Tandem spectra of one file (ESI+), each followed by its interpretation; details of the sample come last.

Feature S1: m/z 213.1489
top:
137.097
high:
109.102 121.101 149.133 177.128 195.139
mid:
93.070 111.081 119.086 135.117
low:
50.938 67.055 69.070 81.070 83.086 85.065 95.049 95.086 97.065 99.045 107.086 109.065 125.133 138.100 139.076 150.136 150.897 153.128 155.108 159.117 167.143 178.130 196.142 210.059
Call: Likely formula C12H20O3 ([M+H]+, ion C12H21O3+). Confidence 0.93. It comes off at 3.7 min.
Annotated peaks: 195.139: C12H19O2+ loss of H2O; 177.128: C12H17O+ loss of 2 H2O; 167.143: C11H19O+ loss of CH2O2; 159.117: C12H15+ loss of 3 H2O; 153.128: C10H17O+ loss of C2H4O2; 149.133: C11H17+ loss of CH2O2 + H2O; 139.076: C8H11O2+ loss of C4H10O; 137.097: C9H13O+ loss of C3H8O2; 135.117: C10H15+ loss of C2H6O3; 125.133: C9H17+ loss of C3H4O3; 121.101: C9H13+ loss of C3H8O3; 119.086: C9H11+ loss of C3H10O3; 111.081: C7H11O+; 109.102: C8H13+; 109.065: C7H9O+; 107.086: C8H11+; 97.065: C6H9O+; 95.086: C7H11+; 95.049: C6H7O+; 93.070: C7H9+; 85.065: C5H9O+; 83.086: C6H11+; 81.070: C6H9+; 69.070: C5H9+; 67.055: C5H7+

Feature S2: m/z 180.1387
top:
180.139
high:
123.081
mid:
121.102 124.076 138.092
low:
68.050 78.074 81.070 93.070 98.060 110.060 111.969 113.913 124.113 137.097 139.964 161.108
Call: The ion is C11H18NO+. Confidence 1.00. It comes off at 3.7 min.
Annotated peaks: 180.139: C11H18NO+ precursor; 138.092: C8H12NO+ loss of C3H6; 137.097: C9H13O+ loss of C2H5N; 124.113: C8H14N+ loss of C3H4O; 124.076: C7H10NO+ loss of C4H8; 123.081: C8H11O+ loss of C3H7N; 121.102: C9H13+ loss of C2H5NO; 110.060: C6H8NO+ loss of C5H10; 98.060: C5H8NO+ loss of C6H10; 81.070: C6H9+ loss of C5H9NO; 68.050: C4H6N+

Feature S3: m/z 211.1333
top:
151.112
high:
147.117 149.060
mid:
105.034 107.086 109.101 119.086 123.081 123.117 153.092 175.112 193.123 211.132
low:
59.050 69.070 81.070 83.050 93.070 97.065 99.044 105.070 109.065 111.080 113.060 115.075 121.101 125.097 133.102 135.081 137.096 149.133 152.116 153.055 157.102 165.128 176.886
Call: The ion is C12H19O3+. Confidence 1.00. It comes off at 3.7 min.
Annotated peaks: 211.132: C12H19O3+ precursor; 193.123: C12H17O2+ loss of H2O; 175.112: C12H15O+ loss of 2 H2O; 165.128: C11H17O+ loss of CH2O2; 157.102: C12H13+ loss of 3 H2O; 153.092: C9H13O2+ loss of C3H6O; 151.112: C10H15O+ loss of C2H4O2; 149.133: C11H17+ loss of CH2O3; 149.060: C9H9O2+ loss of C3H10O; 147.117: C11H15+ loss of CH2O2 + H2O; 137.096: C9H13O+ loss of C3H6O2; 135.081: C9H11O+ loss of C3H8O2; 133.102: C10H13+ loss of C2H6O3; 125.097: C8H13O+ loss of C4H6O2; 123.117: C9H15+ loss of C3H4O3; 123.081: C8H11O+ loss of C4H8O2; 121.101: C9H13+ loss of C3H6O3; 119.086: C9H11+ loss of C3H8O3; 115.075: C6H11O2+ loss of C6H8O; 113.060: C6H9O2+ loss of C6H10O; 111.080: C7H11O+; 109.101: C8H13+; 109.065: C7H9O+; 107.086: C8H11+; 105.034: C7H5O+; 97.065: C6H9O+; 93.070: C7H9+; 81.070: C6H9+; 69.070: C5H9+

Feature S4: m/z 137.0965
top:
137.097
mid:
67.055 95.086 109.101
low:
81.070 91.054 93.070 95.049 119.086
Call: The ion is C9H13O+. Confidence 1.00. It comes off at 3.7 min.
Annotated peaks: 137.097: C9H13O+ precursor; 119.086: C9H11+ loss of H2O; 109.101: C8H13+ loss of CO; 95.086: C7H11+ loss of C2H2O; 95.049: C6H7O+ loss of C3H6; 93.070: C7H9+ loss of C2H4O; 91.054: C7H7+ loss of C2H6O; 81.070: C6H9+ loss of C3H4O; 67.055: C5H7+ loss of C4H6O

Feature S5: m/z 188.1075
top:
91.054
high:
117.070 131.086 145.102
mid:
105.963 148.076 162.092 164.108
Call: The ion is C12H14NO+. Confidence 0.99. It comes off at 3.7 min.
Annotated peaks: 162.092: C10H12NO+ loss of C2H2; 148.076: C9H10NO+ loss of C3H4; 145.102: C11H13+ loss of HNCO; 131.086: C10H11+ loss of C2H3NO; 117.070: C9H9+ loss of C3H5NO; 91.054: C7H7+ loss of C5H7NO

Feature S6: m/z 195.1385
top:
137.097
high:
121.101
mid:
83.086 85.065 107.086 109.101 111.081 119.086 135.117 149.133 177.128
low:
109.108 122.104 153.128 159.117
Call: The ion is C12H19O2+. Confidence 1.00. It comes off at 3.7 min.
Annotated peaks: 177.128: C12H17O+ loss of H2O; 159.117: C12H15+ loss of 2 H2O; 153.128: C10H17O+ loss of C2H2O; 149.133: C11H17+ loss of CH2O2; 137.097: C9H13O+ loss of C3H6O; 135.117: C10H15+ loss of C2H4O2; 121.101: C9H13+ loss of C3H6O2; 119.086: C9H11+ loss of C3H8O2; 111.081: C7H11O+ loss of C5H8O; 109.101: C8H13+ loss of C4H6O2; 107.086: C8H11+ loss of C4H8O2; 85.065: C5H9O+; 83.086: C6H11+

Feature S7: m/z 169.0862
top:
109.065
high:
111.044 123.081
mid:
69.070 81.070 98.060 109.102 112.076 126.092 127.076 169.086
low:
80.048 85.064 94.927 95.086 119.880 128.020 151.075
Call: The ion is C9H13O3+. Confidence 1.00. It comes off at 3.6 min.
Annotated peaks: 169.086: C9H13O3+ precursor; 151.075: C9H11O2+ loss of H2O; 127.076: C7H11O2+ loss of C2H2O; 123.081: C8H11O+ loss of CH2O2; 111.044: C6H7O2+ loss of C3H6O; 109.065: C7H9O+ loss of C2H4O2; 95.086: C7H11+ loss of C2H2O3; 85.064: C5H9O+ loss of C4H4O2; 81.070: C6H9+ loss of C3H4O3; 69.070: C5H9+

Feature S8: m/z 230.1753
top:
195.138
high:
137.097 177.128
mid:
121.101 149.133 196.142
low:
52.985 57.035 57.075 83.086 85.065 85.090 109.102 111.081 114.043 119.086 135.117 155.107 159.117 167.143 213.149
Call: Likely formula C12H20O3 ([M+NH4]+, ion C12H24NO3+). Likely class: Lactones. Confidence 0.96. It comes off at 3.7 min.
Annotated peaks: 213.149: C12H21O3+ loss of NH3; 195.138: C12H19O2+ loss of H2O + NH3; 177.128: C12H17O+ loss of 2 H2O + NH3; 167.143: C11H19O+ loss of CH5NO2; 159.117: C12H15+ loss of H9NO3; 155.107: C9H15O2+ loss of C3H9NO; 149.133: C11H17+ loss of CH7NO3; 137.097: C9H13O+ loss of C3H11NO2; 135.117: C10H15+ loss of C2H9NO3; 121.101: C9H13+; 119.086: C9H11+; 111.081: C7H11O+

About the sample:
Organism: Homo sapiens
MS platform: Q Exactive
Material: tooth crown (enamel and dentin)
Method: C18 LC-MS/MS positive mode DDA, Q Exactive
Treatment: hydrogen peroxide bleaching
Project: phase 3 300 human teeth samples
MassIVE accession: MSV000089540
